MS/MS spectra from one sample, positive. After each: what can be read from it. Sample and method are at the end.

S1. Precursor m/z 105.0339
{"mz": [105.0326, 77.0374, 103.0553], "relInt": [100, 14, 3], "assignment": ["C7H5O+ precursor", "C6H5+", ""]}
Interpretation: Ion formula C7H5O+; adduct and structure open. tR 15.5 min.

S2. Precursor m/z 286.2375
{"mz": [155.1433, 223.2053, 269.2094, 251.1995, 95.0847, 57.0682, 71.0847, 67.0529, 81.0688, 79.0535, 205.1946, 111.1176, 107.0154, 85.1015, 153.0892, 135.1167, 224.9048, 133.0992], "relInt": [100, 90, 66, 59, 55, 53, 45, 35, 35, 32, 31, 23, 21, 20, 19, 19, 18, 18], "assignment": ["C10H19O+", "C15H27O+", "C16H29O3+", "C16H27O2+", "C7H11+", "", "C5H11+", "C5H7+", "C6H9+", "C6H7+", "C15H25+", "C8H15+", "", "C6H13+", "", "C10H15+", "", ""]}
Interpretation: Ion C16H32NO3+, likely [M+NH4]+ of C16H28O3; structure open. tR 15.6 min.

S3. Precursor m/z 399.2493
{"mz": [199.0726, 57.0696, 101.0956, 143.0080, 299.1629, 83.0853, 59.0483, 98.9833, 55.0559, 99.1156, 367.1883, 183.1732, 124.9947, 177.0879, 331.0989, 259.0910, 200.0724, 85.1005], "relInt": [100, 89, 50, 33, 18, 15, 12, 10, 10, 9, 8, 7, 7, 6, 6, 6, 5, 5], "assignment": ["C6H16O5P+", "C4H9+", "C6H13O+", "", "C12H28O6P+", "C6H11+", "C3H7O+", "H4O4P+", "", "C7H15+", "", "C12H23O+", "", "", "", "", "", "C6H13+"]}
Interpretation: [M+H]+ of C18H39O7P: Tri(butoxyethyl)phosphate, CCCCOCCOP(=O)(OCCOCCCC)OCCOCCCC. Likely class: Organic phosphoric acids and derivatives. tR 16.1 min.
Chance of each structure for C18H39O7P [M+H]+: Tri(butoxyethyl)phosphate, CCCCOCCOP(=O)(OCCOCCCC)OCCOCCCC: 0.94 | not listed: 0.06

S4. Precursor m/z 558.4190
{"mz": [133.0850, 89.0600, 57.0702, 117.0902, 71.0856, 59.0463, 286.3099, 127.1469, 85.0982, 177.1093, 221.1383, 367.2578, 163.0767, 367.1335, 115.0720, 93.0657, 60.0795, 323.9511], "relInt": [100, 89, 72, 36, 33, 21, 20, 19, 15, 15, 15, 15, 15, 13, 12, 11, 10, 10], "assignment": ["C6H13O3+", "C4H9O2+", "C4H9+", "C6H13O2+", "C5H11+", "", "C18H40NO+", "C9H19+", "", "", "C10H21O5+", "", "", "", "", "", "", ""]}
Interpretation: Ion formula C27H60NO10+; adduct and structure open. tR 16.1 min.

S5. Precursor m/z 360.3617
{"mz": [360.3613, 268.3008, 91.0527, 58.0647, 136.1084, 94.0282, 311.0535, 128.9541, 209.0488, 86.0937, 181.1543], "relInt": [100, 15, 11, 7, 1, 1, 1, 1, 1, 1, 1], "assignment": ["C25H46N+ precursor", "C18H38N+", "C7H7+", "C3H8N+", "", "", "", "", "", "", ""]}
Interpretation: Cetalkonium, CCCCCCCCCCCCCCCC[N+](C)(C)Cc1ccccc1 or a close isomer (C25H46N, [M]+). Likely class: Benzene and substituted derivatives. tR 16.1 min.
Chance of each structure for C25H46N [M]+: Cetalkonium, CCCCCCCCCCCCCCCC[N+](C)(C)Cc1ccccc1: 0.95 | not listed: 0.05

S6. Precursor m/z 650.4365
{"mz": [184.0725, 650.4354, 86.0976, 104.1079, 69.0321, 579.2236, 635.9929, 432.6729], "relInt": [100, 18, 6, 4, 3, 2, 2, 2], "assignment": ["C5H15NO4P+", "C33H65NO9P+ precursor", "", "C5H14NO+", "", "", "", ""]}
Interpretation: Ion formula C33H65NO9P+; adduct and structure open. Likely class: Glycerophospholipids. tR 16.2 min.

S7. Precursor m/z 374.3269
{"mz": [265.2512, 339.2887, 247.2422, 57.0692, 121.1000, 69.0708, 135.1146, 97.0641, 149.1307, 67.0538, 153.1253, 81.0703, 123.1155, 125.0948, 95.0872, 86.1034, 109.0986, 177.1615], "relInt": [100, 58, 45, 29, 27, 23, 22, 18, 15, 15, 15, 14, 14, 13, 13, 11, 10, 9], "assignment": ["C18H33O+", "C21H39O3+", "C18H31+", "C4H9+", "C9H13+", "C5H9+", "", "C6H9O+", "", "C5H7+", "", "C6H9+", "C9H15+", "C8H13O+", "", "", "", ""]}
Interpretation: Ion C21H44NO4+, likely [M+NH4]+ of C21H40O4; structure open. Likely class: Glycerolipids. tR 16.3 min.

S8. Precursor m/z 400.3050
{"mz": [271.1529, 57.0693, 165.0905, 89.0594, 133.0854, 121.0644, 209.1169, 277.2141, 60.0816, 227.1247, 177.1126, 233.1918, 383.2747, 149.0949, 91.0550, 139.0711, 124.1187, 400.3010], "relInt": [100, 50, 42, 41, 33, 26, 12, 12, 8, 6, 6, 6, 5, 5, 4, 4, 3, 3], "assignment": ["C14H23O5+", "C4H9+", "C10H13O2+", "", "", "C8H9O+", "C12H17O3+", "", "", "", "", "", "", "C10H13O+", "C7H7+", "", "", "C22H42NO5+ precursor"]}
Interpretation: Ion formula C22H42NO5+; adduct and structure open. Likely class: Benzene and substituted derivatives. tR 16.5 min.

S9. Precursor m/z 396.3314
{"mz": [89.0591, 85.1010, 71.0850, 133.0843, 57.0695, 130.1567, 99.0621, 379.3016, 335.2776, 136.9199, 239.1473, 99.1142, 91.0534, 113.0774, 309.2004, 100.0593, 242.2833, 229.2130], "relInt": [100, 52, 49, 44, 31, 25, 16, 16, 15, 14, 14, 14, 13, 10, 9, 9, 8, 7], "assignment": ["C4H9O2+", "C6H13+", "C5H11+", "", "C4H9+", "", "", "C20H43O6+", "C18H39O5+", "", "C10H23O6+", "", "C7H7+", "", "", "", "C16H36N+", ""]}
Interpretation: Ion C20H46NO6+, likely [M+NH4]+ of C20H42O6; structure open. Likely class: Organooxygen compounds. tR 16.5 min.
Chance of each structure for C20H42O6 [M+NH4]+: 2-[2-[2-[2-(2-decoxyethoxy)ethoxy]ethoxy]ethoxy]ethanol, CCCCCCCCCCOCCOCCOCCOCCOCCO: 0.52 | CCCCC(C)CCCCOCCOCCOCCOCCOCCO: 0.06 | CCCCCCC(C)CCOCCOCCOCCOCCOCCO: 0.05 | CC(C)CCCCCCCOCCOCCOCCOCCOCCO: 0.04 | CCCCCC(C)CCCOCCOCCOCCOCCOCCO: 0.04 | not listed: 0.29

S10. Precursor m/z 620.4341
{"mz": [89.0595, 177.1113, 133.0863, 277.2163, 57.0694, 321.2405, 233.1882, 603.4089, 620.4326, 221.1404, 165.0893, 87.0433, 191.1038, 259.2041, 175.0939, 491.2772, 131.0667, 73.0634], "relInt": [100, 73, 71, 57, 41, 38, 35, 34, 31, 26, 18, 17, 12, 12, 12, 11, 11, 11], "assignment": ["C4H9O2+", "C8H17O4+", "C6H13O3+", "C18H29O2+", "C4H9+", "C20H33O3+", "C16H25O+", "C32H59O10+", "C32H62NO10+ precursor", "", "C10H13O2+", "C4H7O2+", "", "C18H27O+", "", "", "", "C4H9O+"]}
Interpretation: Ion formula C32H62NO10+; adduct and structure open. tR 16.6 min.

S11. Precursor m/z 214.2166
{"mz": [214.2164, 57.0699, 71.0844, 85.1003, 60.0424, 69.0689, 71.9768, 169.8778, 73.0421], "relInt": [100, 72, 19, 11, 6, 5, 2, 2, 2], "assignment": ["C13H28NO+ precursor", "C4H9+", "C5H11+", "C6H13+", "", "C5H9+", "", "", ""]}
Interpretation: Ion formula C13H28NO+; adduct and structure open. tR 16.8 min.

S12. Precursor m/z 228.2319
{"mz": [228.2311, 60.0442, 57.0709, 85.1038, 69.0689, 71.0840, 186.2233, 72.0442], "relInt": [100, 64, 28, 8, 5, 4, 3, 2], "assignment": ["C14H30NO+ precursor", "C2H6NO+", "C4H9+", "", "C5H9+", "", "", ""]}
Interpretation: Ion C14H30NO+, likely [M+H]+ of C14H29NO; structure open. tR 16.8 min.
Chance of each structure for C14H29NO [M+H]+: N-dodecylacetamide, CCCCCCCCCCCCNC(C)=O: 0.48 | not listed: 0.52

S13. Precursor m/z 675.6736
{"mz": [338.3401, 321.3148, 407.1382, 303.3015, 83.0841, 97.1011, 135.1140, 408.1414, 55.0528, 67.0517, 95.0851, 57.0695, 81.0693, 237.2222, 109.1016, 156.1373, 121.0990, 372.2827], "relInt": [100, 26, 11, 11, 8, 6, 5, 5, 5, 4, 4, 4, 4, 4, 4, 3, 3, 3], "assignment": ["C22H44NO+", "C22H41O+", "", "", "C6H11+", "C7H13+", "", "", "", "", "C7H11+", "C4H9+", "", "", "", "", "", ""]}
Interpretation: Ion formula C44H87N2O2+; adduct and structure open. tR 16.9 min.

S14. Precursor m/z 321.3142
{"mz": [81.0693, 69.0696, 321.3117, 95.0861, 111.1169, 303.3033, 97.0993, 135.1149, 85.1009, 57.0338, 109.0986, 57.0694, 83.0854, 111.0786, 85.0640, 71.0852, 163.1436, 123.1154], "relInt": [100, 79, 74, 58, 52, 45, 44, 37, 32, 32, 31, 30, 25, 24, 22, 22, 21, 20], "assignment": ["C6H9+", "C5H9+", "C22H41O+ precursor", "C7H11+", "C8H15+", "C22H39+", "", "", "C6H13+", "C3H5O+", "", "C4H9+", "C6H11+", "", "C5H9O+", "C5H11+", "", "C9H15+"]}
Interpretation: Ion formula C22H41O+; adduct and structure open. tR 17.0 min.

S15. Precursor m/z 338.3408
{"mz": [97.1017, 69.0703, 83.0850, 338.3420, 57.0704, 95.0854, 100.0748, 321.3150, 71.0854, 114.0914, 163.1486, 121.1009, 86.0599, 81.0714, 111.0803, 303.3041, 142.1219, 149.1311], "relInt": [100, 98, 90, 78, 70, 51, 49, 41, 40, 40, 39, 38, 34, 34, 34, 31, 28, 28], "assignment": ["C7H13+", "C5H9+", "C6H11+", "C22H44NO+ precursor", "C4H9+", "C7H11+", "C5H10NO+", "C22H41O+", "C5H11+", "C6H12NO+", "C12H19+", "C9H13+", "C4H8NO+", "", "C7H11O+", "C22H39+", "C8H16NO+", "C11H17+"]}
Interpretation: Ion formula C22H44NO+; adduct and structure open. Likely class: Fatty Acyls. tR 17.2 min.

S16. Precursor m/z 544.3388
{"mz": [104.1064, 184.0726, 544.3372, 57.0689, 526.3257, 400.3120, 258.1098, 166.0602, 262.1083, 86.0600, 90.0598, 359.2267, 484.2513, 527.3332, 375.2627, 513.2399, 105.1080, 135.0939], "relInt": [100, 66, 33, 13, 11, 9, 8, 8, 7, 7, 5, 5, 4, 4, 4, 3, 3, 3], "assignment": ["C5H14NO+", "C5H15NO4P+", "C28H51NO7P+ precursor", "C4H9+", "C28H49NO6P+", "", "C8H21NO6P+", "", "C14H16NO4+", "C4H8NO+", "", "", "", "", "", "", "", ""]}
Interpretation: LPC 20:4, C28H50NO7P, [M+H]+; lysophosphatidylcholine by its class-specific fragments. tR 17.3 min.

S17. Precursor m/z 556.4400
{"mz": [89.0593, 133.0856, 371.2271, 177.1115, 221.1380, 327.2007, 73.0267, 283.1768, 131.0661, 102.0663, 71.0847, 115.0543, 419.2110, 219.0553, 151.0972, 117.0851, 111.1176, 421.1371], "relInt": [100, 59, 43, 32, 11, 9, 7, 6, 6, 5, 5, 5, 4, 4, 4, 3, 3, 3], "assignment": ["C4H9O2+", "C6H13O3+", "C16H35O9+", "C8H17O4+", "C10H21O5+", "C14H31O8+", "", "", "", "", "C5H11+", "C9H7+", "", "", "", "", "", ""]}
Interpretation: Ion C28H62NO9+, likely [M+NH4]+ of C28H58O9; structure open. Likely class: Organooxygen compounds. tR 17.3 min.
Chance of each structure for C28H58O9 [M+NH4]+: Octaethylene glycol monododecyl ether, CCCCCCCCCCCCOCCOCCOCCOCCOCCOCCOCCOCCO: 0.52 | CCCCCCCCCCC(C)OCCOCCOCCOCCOCCOCCOCCOCCO (in silico): 0.04 | CCCCCCCCCC(CC)OCCOCCOCCOCCOCCOCCOCCOCCO (in silico): 0.03 | not listed: 0.41

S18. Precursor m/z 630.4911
{"mz": [469.3490, 483.3658, 57.0690, 127.1118, 124.9724, 90.0644, 357.2696, 470.3493, 89.0573, 73.0633, 248.0480, 502.3745, 99.1184, 371.2785, 357.0637, 166.0901, 207.0642, 83.0488], "relInt": [100, 72, 57, 11, 7, 6, 5, 5, 5, 4, 4, 4, 4, 3, 3, 3, 3, 3], "assignment": ["C27H49O6+", "C28H51O6+", "C4H9+", "C8H15O+", "CHO7+", "", "", "C26H48NO6+", "", "", "", "", "", "", "", "", "", ""]}
Interpretation: Ion C35H68NO8+, likely [M+NH4]+ of C35H64O8; structure open. tR 17.3 min.
Chance of each structure for C35H64O8 [M+NH4]+: CCCCC(CC)C(=O)OCC(COC(=O)C(CC)CCC)(COC(=O)C(CC)CCC)COC(=O)C(CC)CCCC (in silico): 0.09 | [2,2-bis(heptanoyloxymethyl)-3-octanoyloxypropyl] octanoate, CCCCCCCC(=O)OCC(COC(=O)CCCCCC)(COC(=O)CCCCCC)COC(=O)CCCCCCC: 0.08 | not listed: 0.83

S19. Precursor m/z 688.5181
{"mz": [133.0845, 89.0598, 177.1111, 503.3051, 221.1349, 415.2537, 71.0863, 139.0730, 73.0640, 159.0832, 87.0455, 363.3293, 362.3574, 203.1031, 459.2663, 497.3848, 504.3100, 282.2323], "relInt": [100, 86, 38, 31, 16, 12, 10, 7, 7, 6, 6, 5, 5, 5, 5, 5, 5, 5], "assignment": ["C6H13O3+", "C4H9O2+", "C8H17O4+", "C22H47O12+", "", "C18H39O10+", "C5H11+", "", "C4H9O+", "", "", "", "", "", "", "", "", ""]}
Interpretation: Ion C34H74NO12+, likely [M+NH4]+ of C34H70O12; structure open. Likely class: Organooxygen compounds. tR 17.4 min.
Chance of each structure for C34H70O12 [M+NH4]+: CCCCCCCCCCCCOCCOCCOCCOCCOCCOCCOCCOCCOCCOCCOCCO: 0.36 | CCCCCCCCCCC(C)OCCOCCOCCOCCOCCOCCOCCOCCOCCOCCOCCO (in silico): 0.04 | not listed: 0.60

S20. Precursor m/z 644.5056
{"mz": [483.3666, 57.0695, 497.3797, 89.0590, 99.1158, 177.1104, 71.0849, 484.3689, 357.2590, 133.0854, 341.3570, 85.1018, 384.2486, 221.1385, 127.1097, 627.4614, 58.0703, 137.1291], "relInt": [100, 89, 31, 24, 17, 14, 10, 7, 7, 6, 5, 5, 5, 5, 5, 4, 3, 3], "assignment": ["C28H51O6+", "C4H9+", "C29H53O6+", "", "C7H15+", "", "C5H11+", "", "", "", "", "C6H13+", "", "", "", "", "", ""]}
Interpretation: Ion C36H70NO8+, likely [M+NH4]+ of C36H66O8; structure open. tR 17.5 min.
Chance of each structure for C36H66O8 [M+NH4]+: 2,3,4-tris(2-ethylhexanoyloxy)butyl 2-ethylhexanoate, CCCCC(CC)C(=O)OCC(OC(=O)C(CC)CCCC)C(COC(=O)C(CC)CCCC)OC(=O)C(CC)CCCC: 0.19 | CCCCC(CC)C(=O)OCC(COC(=O)C(CC)CCC)(COC(=O)C(CC)CCCC)COC(=O)C(CC)CCCC (in silico): 0.16 | not listed: 0.65

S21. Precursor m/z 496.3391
{"mz": [184.0731, 104.1070, 496.3392, 478.3328, 283.1754, 57.0697, 432.4354, 124.9969, 86.0942, 89.0591, 258.1030, 58.0724, 355.3185, 270.3150, 419.2491], "relInt": [100, 76, 33, 8, 7, 6, 5, 4, 4, 4, 3, 3, 2, 2, 2], "assignment": ["C5H15NO4P+", "C5H14NO+", "C24H51NO7P+ precursor", "", "", "C4H9+", "", "", "", "", "", "", "", "", ""]}
Interpretation: LPC 16:0, C24H50NO7P, [M+H]+; lysophosphatidylcholine by its class-specific fragments. tR 17.6 min.

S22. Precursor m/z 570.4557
{"mz": [89.0593, 133.0851, 371.2275, 177.1136, 327.1937, 131.0688, 87.0409, 135.0996, 144.0751, 265.1596, 177.1499, 283.1733, 177.1756, 479.3285, 313.3273, 324.1473, 115.0530, 524.2337], "relInt": [100, 59, 37, 26, 6, 4, 4, 4, 3, 3, 3, 3, 3, 3, 3, 2, 2, 2], "assignment": ["C4H9O2+", "C6H13O3+", "C16H35O9+", "", "", "C6H11O3+", "", "", "", "", "", "", "", "", "", "", "", ""]}
Interpretation: Ion formula C29H64NO9+; adduct and structure open. Likely class: Organooxygen compounds. tR 17.7 min.

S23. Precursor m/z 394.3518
{"mz": [89.0599, 133.0860, 195.1209, 151.0949, 130.1578, 85.1013, 177.1106, 362.2698, 196.1222, 281.0297, 57.0679, 71.0856, 107.0668, 99.0598, 112.1183, 328.2246, 111.0425, 195.7905], "relInt": [100, 67, 54, 16, 11, 10, 8, 6, 5, 5, 5, 5, 5, 5, 5, 4, 4, 3], "assignment": ["", "", "C8H19O5+", "C6H15O4+", "", "C6H13+", "", "", "", "", "", "C5H11+", "", "", "", "", "C6H7O2+", ""]}
Interpretation: Ion C21H48NO5+, likely [M+NH4]+ of C21H44O5; structure open. Likely class: Organooxygen compounds. tR 17.7 min.
Chance of each structure for C21H44O5 [M+NH4]+: 2-[2-[2-(2-tridecoxyethoxy)ethoxy]ethoxy]ethanol, CCCCCCCCCCCCCOCCOCCOCCOCCO: 0.13 | 2-[2-[2-(2-tridecan-7-yloxyethoxy)ethoxy]ethoxy]ethanol, CCCCCCC(CCCCCC)OCCOCCOCCOCCO: 0.06 | CCCCCCCCCCCC(C)OCCOCCOCCOCCO (in silico): 0.04 | not listed: 0.77

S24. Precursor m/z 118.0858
{"mz": [118.0857, 59.0734, 58.0646, 55.9338, 68.9831, 84.9569, 69.9515, 60.0116, 60.9858, 85.9640, 56.9397, 85.9403, 99.9566, 99.9324], "relInt": [100, 40, 23, 9, 9, 5, 5, 5, 4, 3, 3, 2, 1, 1], "assignment": ["C5H12NO2+ precursor", "", "C3H8N+", "", "", "", "", "", "", "", "", "", "", ""]}
Interpretation: Ion formula C5H12NO2+; adduct and structure open. Likely class: Carboxylic acids and derivatives. tR 20.8 min.

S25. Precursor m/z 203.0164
{"mz": [185.0048, 203.0142, 170.9895, 184.9695, 152.9764, 166.9939, 88.9513, 189.0024, 170.9225, 166.9567, 115.8968, 184.8847], "relInt": [100, 75, 64, 10, 8, 4, 4, 4, 4, 3, 3, 2], "assignment": ["C5H6NaO6+", "C5H8NaO7+ precursor", "C4H4NaO6+", "", "", "", "", "", "", "", "", ""]}
Interpretation: Ion C5H8NaO7+, likely [M+Na]+ of C5H8O7; structure open. tR 21.0 min.
Chance of each structure for C5H8O7 [M+Na]+: COC(O)(C(=O)O)C(O)C(=O)O (in silico): 0.13 | COC(=O)C(O)C(O)(O)C(=O)O (in silico): 0.06 | not listed: 0.81

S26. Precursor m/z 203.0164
{"mz": [185.0050, 203.0157, 170.9892, 184.9677, 184.8844, 152.9775, 184.9044, 84.9579, 166.9951, 184.9398], "relInt": [100, 85, 51, 16, 11, 7, 6, 6, 6, 3], "assignment": ["C5H6NaO6+", "C5H8NaO7+ precursor", "C4H4NaO6+", "", "", "", "", "", "", ""]}
Interpretation: Ion C5H8NaO7+, likely [M+Na]+ of C5H8O7; structure open. tR 21.5 min.
Chance of each structure for C5H8O7 [M+Na]+: COC(O)(C(=O)O)C(O)C(=O)O (in silico): 0.13 | COC(=O)C(O)C(O)(O)C(=O)O (in silico): 0.06 | not listed: 0.81

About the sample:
Source: Mus musculus
Instrument: 6545 Q-TOF LC/MS
Study design: Bronchoalveolar lavage fluid from mice with or without induced acute respiratory distress syndrome (ARDS) was profiled by untargeted LC-MS/MS. ARDS mice received sham, LPS, or engineered extracellular vesicles (IL4 or IL10) treatments, compared with healthy controls.
Material: bronchoalveolar lavage fluid
Treatment: ARDS, engineered EVs (IL10)
Extract: chloroform-methanol-water (1:3:1)
Latitude and longitude as deposited: 40.00 N, 83.02 W
Health: ARDS
Title: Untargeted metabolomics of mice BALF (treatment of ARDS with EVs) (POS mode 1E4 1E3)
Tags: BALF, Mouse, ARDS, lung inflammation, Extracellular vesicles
